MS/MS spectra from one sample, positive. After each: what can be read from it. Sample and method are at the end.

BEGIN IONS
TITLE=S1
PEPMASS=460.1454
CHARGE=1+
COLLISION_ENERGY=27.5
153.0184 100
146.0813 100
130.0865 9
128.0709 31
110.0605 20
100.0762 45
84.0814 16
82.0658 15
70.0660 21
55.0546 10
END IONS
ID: Ion formula probably C19H26NO12+.
Assigned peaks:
55.0546 C4H7+
70.0660 C4H8N+
82.0658 C5H8N+
84.0814 C5H10N+
100.0762 C5H10NO+
110.0605 C6H8NO+
128.0709 C6H10NO2+
130.0865 C6H12NO2+
146.0813 C6H12NO3+
153.0184 C7H5O4+

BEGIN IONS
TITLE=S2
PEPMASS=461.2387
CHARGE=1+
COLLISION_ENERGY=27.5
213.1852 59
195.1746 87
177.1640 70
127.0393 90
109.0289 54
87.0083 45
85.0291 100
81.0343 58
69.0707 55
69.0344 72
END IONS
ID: The ion is C22H37O10+.
Assigned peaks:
69.0344 C4H5O+
69.0707 C5H9+
81.0343 C5H5O+
85.0291 C4H5O2+
87.0083 C3H3O3+
109.0289 C6H5O2+
127.0393 C6H7O3+
177.1640 C13H21+
195.1746 C13H23O+
213.1852 C13H25O2+

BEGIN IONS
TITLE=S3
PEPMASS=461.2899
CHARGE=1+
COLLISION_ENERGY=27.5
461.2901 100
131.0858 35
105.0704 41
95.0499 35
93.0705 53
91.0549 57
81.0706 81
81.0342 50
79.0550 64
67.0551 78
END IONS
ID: The ion is C27H41O6+.
Assigned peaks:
67.0551 C5H7+
79.0550 C6H7+
81.0342 C5H5O+
81.0706 C6H9+
91.0549 C7H7+
93.0705 C7H9+
95.0499 C6H7O+
105.0704 C8H9+
131.0858 C10H11+
461.2901 C27H41O6+ precursor

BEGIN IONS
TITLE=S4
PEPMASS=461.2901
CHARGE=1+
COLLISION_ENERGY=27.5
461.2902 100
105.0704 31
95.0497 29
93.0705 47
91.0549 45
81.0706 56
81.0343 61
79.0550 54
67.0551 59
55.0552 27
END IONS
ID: The ion is C27H41O6+.
Assigned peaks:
55.0552 C4H7+
67.0551 C5H7+
79.0550 C6H7+
81.0343 C5H5O+
81.0706 C6H9+
91.0549 C7H7+
93.0705 C7H9+
95.0497 C6H7O+
105.0704 C8H9+
461.2902 C27H41O6+ precursor

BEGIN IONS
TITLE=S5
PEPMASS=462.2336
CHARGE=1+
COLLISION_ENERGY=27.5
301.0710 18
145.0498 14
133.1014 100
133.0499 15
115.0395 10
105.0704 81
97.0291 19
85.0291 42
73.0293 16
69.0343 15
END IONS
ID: Ion C21H36NO10+, likely [M+NH4]+ of C21H32O10; structure open. Likely class: Prenol lipids.
Possible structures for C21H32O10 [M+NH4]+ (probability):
CC(C)c1ccc(COC2OC(COC3OCC(O)(CO)C3O)C(O)C(O)C2O)cc1 (in silico) 0.15
CC(C)c1ccc(COC2OC(COC3OCC(O)C(O)C3O)C(O)C(O)C2O)cc1 0.11
not listed 0.74
Assigned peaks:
69.0343 C4H5O+
73.0293 C3H5O2+
85.0291 C4H5O2+
97.0291 C5H5O2+
105.0704 C8H9+
115.0395 C5H7O3+
133.0499 C5H9O4+
133.1014 C10H13+
145.0498 C6H9O4+

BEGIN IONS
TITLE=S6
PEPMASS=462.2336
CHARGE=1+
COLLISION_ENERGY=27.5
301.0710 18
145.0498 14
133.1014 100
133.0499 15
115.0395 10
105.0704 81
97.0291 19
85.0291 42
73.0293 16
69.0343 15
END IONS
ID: Ion C21H36NO10+, likely [M+NH4]+ of C21H32O10; structure open.
Possible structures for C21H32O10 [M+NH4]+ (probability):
CC(C)c1ccc(COC2OC(COC3OCC(O)(CO)C3O)C(O)C(O)C2O)cc1 (in silico) 0.15
CC(C)c1ccc(COC2OC(COC3OCC(O)C(O)C3O)C(O)C(O)C2O)cc1 0.11
not listed 0.74
Assigned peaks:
69.0343 C4H5O+
73.0293 C3H5O2+
85.0291 C4H5O2+
97.0291 C5H5O2+
105.0704 C8H9+
115.0395 C5H7O3+
133.0499 C5H9O4+
133.1014 C10H13+
145.0498 C6H9O4+

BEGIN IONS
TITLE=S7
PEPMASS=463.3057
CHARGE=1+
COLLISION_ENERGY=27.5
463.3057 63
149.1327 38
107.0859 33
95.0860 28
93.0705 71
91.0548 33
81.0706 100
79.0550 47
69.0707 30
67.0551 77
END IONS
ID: The ion is C27H43O6+.
Assigned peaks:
67.0551 C5H7+
69.0707 C5H9+
79.0550 C6H7+
81.0706 C6H9+
91.0548 C7H7+
93.0705 C7H9+
95.0860 C7H11+
107.0859 C8H11+
149.1327 C11H17+
463.3057 C27H43O6+ precursor

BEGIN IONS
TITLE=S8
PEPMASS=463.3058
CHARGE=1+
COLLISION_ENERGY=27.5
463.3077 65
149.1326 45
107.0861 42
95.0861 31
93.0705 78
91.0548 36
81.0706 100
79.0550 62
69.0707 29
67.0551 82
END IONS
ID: The ion is C27H43O6+.
Assigned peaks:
67.0551 C5H7+
69.0707 C5H9+
79.0550 C6H7+
81.0706 C6H9+
91.0548 C7H7+
93.0705 C7H9+
95.0861 C7H11+
107.0861 C8H11+
149.1326 C11H17+
463.3077 C27H43O6+ precursor

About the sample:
Species named by the depositors: Toxicodendron succedaneum
Instrument: Q Exactive
Dataset: Reference metabolome of Toxicodendron succedaneum, several tissues, redundant spectra removed
